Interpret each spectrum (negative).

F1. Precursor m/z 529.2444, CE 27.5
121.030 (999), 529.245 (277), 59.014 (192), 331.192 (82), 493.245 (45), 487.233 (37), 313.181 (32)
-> The ion is C29H37O9-. Likely class: Prenol lipids.
Chance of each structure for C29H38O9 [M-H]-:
  CC(=O)OC(CC1=CC(=O)OC1)C1(C)C2CCC(O)C(C)(O)C2(C)C(OC(=O)c2ccccc2)CC1(C)O, p=0.30
  CC(=O)OC12COC1CCC1(C)C(O)C(O)C3=C(C)C(O)CC(O)(C(OC(=O)c4ccccc4)C12)C3(C)C, p=0.05
  none of these, p=0.65
Assigned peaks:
  59.014 = C2H3O2-
  121.030 = C7H5O2-
  331.192 = C20H27O4-
  529.245 = precursor

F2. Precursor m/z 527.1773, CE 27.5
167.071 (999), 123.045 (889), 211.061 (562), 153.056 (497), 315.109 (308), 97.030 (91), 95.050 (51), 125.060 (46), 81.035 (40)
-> Tentative composition C24H31O13-.
Assigned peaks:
  81.035 = C5H5O-
  95.050 = C6H7O-
  97.030 = C5H5O2-
  123.045 = C7H7O2-
  125.060 = C7H9O2-
  153.056 = C8H9O3-
  167.071 = C9H11O3-
  211.061 = C10H11O5-
  315.109 = C14H19O8-

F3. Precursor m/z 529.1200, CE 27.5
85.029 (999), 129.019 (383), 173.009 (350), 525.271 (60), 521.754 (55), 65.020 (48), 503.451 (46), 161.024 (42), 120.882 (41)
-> Tentative composition C22H25O15-.
Assigned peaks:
  85.029 = C4H5O2-
  129.019 = C5H5O4-
  161.024 = C9H5O3-
  173.009 = C6H5O6-

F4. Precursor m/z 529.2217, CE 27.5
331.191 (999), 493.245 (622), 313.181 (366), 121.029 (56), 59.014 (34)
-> Ion C26H38ClO9-, likely [M+Cl]- of C26H38O9; structure open.
Assigned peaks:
  121.029 = C7H5O2-
  313.181 = C20H25O3-
  331.191 = C20H27O4-
  493.245 = C26H37O9- (HCl lost)

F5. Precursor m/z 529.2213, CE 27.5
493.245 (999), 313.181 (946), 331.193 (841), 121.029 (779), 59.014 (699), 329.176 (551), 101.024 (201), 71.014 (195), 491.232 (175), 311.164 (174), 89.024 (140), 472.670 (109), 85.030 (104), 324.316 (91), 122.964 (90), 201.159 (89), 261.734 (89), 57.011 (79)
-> Ion C26H38ClO9-, likely [M+Cl]- of C26H38O9; structure open.
Assigned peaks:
  59.014 = C2H3O2-
  71.014 = C3H3O2-
  85.030 = C4H5O2-
  89.024 = C3H5O3-
  101.024 = C4H5O3-
  121.029 = C7H5O2-
  311.164 = C14H28ClO5-
  313.181 = C20H25O3-
  329.176 = C20H25O4-
  331.193 = C20H27O4-
  493.245 = C26H37O9- (HCl lost)

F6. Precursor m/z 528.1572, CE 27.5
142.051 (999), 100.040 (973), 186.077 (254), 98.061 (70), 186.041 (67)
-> Level 4: C19H30NO16-.
Assigned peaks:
  98.061 = C5H8NO-
  100.040 = C4H6NO2-
  142.051 = C6H8NO3-
  186.041 = C7H8NO5-
  186.077 = C8H12NO4-

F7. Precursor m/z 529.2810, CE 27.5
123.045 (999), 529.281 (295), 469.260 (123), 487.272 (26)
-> The ion is C30H41O8-.
Assigned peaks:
  123.045 = C7H7O2-
  469.260 = C28H37O6- (C2H4O2 lost)
  529.281 = precursor

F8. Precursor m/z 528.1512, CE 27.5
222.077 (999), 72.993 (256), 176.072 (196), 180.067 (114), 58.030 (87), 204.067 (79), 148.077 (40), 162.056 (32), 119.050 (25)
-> Tentative composition C26H26NO11-.
Assigned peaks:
  58.030 = C2H4NO-
  72.993 = C2HO3-
  148.077 = C9H10NO-
  176.072 = C10H10NO2-
  180.067 = C9H10NO3-
  204.067 = C11H10NO3-
  222.077 = C11H12NO4-

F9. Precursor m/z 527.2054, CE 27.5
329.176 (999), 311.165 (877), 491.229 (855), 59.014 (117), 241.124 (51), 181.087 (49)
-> Ion C26H36ClO9-, likely [M+Cl]- of C26H36O9; structure open.
Assigned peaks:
  59.014 = C2H3O2-
  181.087 = C10H13O3-
  241.124 = C16H17O2-
  311.165 = C20H23O3-
  329.176 = C20H25O4-
  491.229 = C26H35O9- (HCl lost)

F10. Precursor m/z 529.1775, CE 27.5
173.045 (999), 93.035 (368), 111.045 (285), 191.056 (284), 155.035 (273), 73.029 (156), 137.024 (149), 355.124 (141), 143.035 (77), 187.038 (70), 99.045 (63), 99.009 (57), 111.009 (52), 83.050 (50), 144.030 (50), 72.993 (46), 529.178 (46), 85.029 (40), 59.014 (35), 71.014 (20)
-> Tentative composition C20H33O16-.
Chance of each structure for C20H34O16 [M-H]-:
  CC(=O)OCC1OC(OCC2OC(O)C(O)C(O)C2O)C(O)C(O)C1OC1OC(C)C(O)C(O)C1O, p=0.14
  CC(=O)OC1C(C)OC(OC2C(CO)OC(OCC3OC(O)C(O)C(O)C3O)C(O)C2O)C(O)C1O, p=0.12
  CC(=O)OCC1OC(OC2C(CO)OC(O)C(O)C2O)C(OC2OC(C)C(O)C(O)C2O)C(O)C1O, p=0.08
  none of these, p=0.66
Assigned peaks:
  72.993 = C2HO3-
  73.029 = C3H5O2-
  83.050 = C5H7O-
  85.029 = C4H5O2-
  93.035 = C6H5O-
  99.009 = C4H3O3-
  99.045 = C5H7O2-
  111.009 = C5H3O3-
  111.045 = C6H7O2-
  137.024 = C7H5O3-
  143.035 = C6H7O4-
  155.035 = C7H7O4-
  173.045 = C7H9O5-
  191.056 = C7H11O6-
  355.124 = C13H23O11-
  529.178 = precursor

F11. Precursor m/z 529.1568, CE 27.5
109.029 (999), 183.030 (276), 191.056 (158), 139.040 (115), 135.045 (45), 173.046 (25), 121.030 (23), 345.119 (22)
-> Tentative composition C23H29O14-.
Assigned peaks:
  109.029 = C6H5O2-
  135.045 = C8H7O2-
  139.040 = C7H7O3-
  183.030 = C8H7O5-
  191.056 = C7H11O6-

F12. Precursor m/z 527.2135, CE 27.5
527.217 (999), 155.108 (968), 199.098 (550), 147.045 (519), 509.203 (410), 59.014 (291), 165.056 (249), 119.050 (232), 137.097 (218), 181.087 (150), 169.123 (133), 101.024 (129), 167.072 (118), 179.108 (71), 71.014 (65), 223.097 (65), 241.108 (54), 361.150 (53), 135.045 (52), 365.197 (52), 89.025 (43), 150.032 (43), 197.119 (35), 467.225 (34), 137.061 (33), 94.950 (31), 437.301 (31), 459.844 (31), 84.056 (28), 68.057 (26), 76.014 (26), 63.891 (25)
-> Not annotated.

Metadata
Organism listed for the study: Taxus wallichiana var. chinensis
Acquired on: Q Exactive
Dataset: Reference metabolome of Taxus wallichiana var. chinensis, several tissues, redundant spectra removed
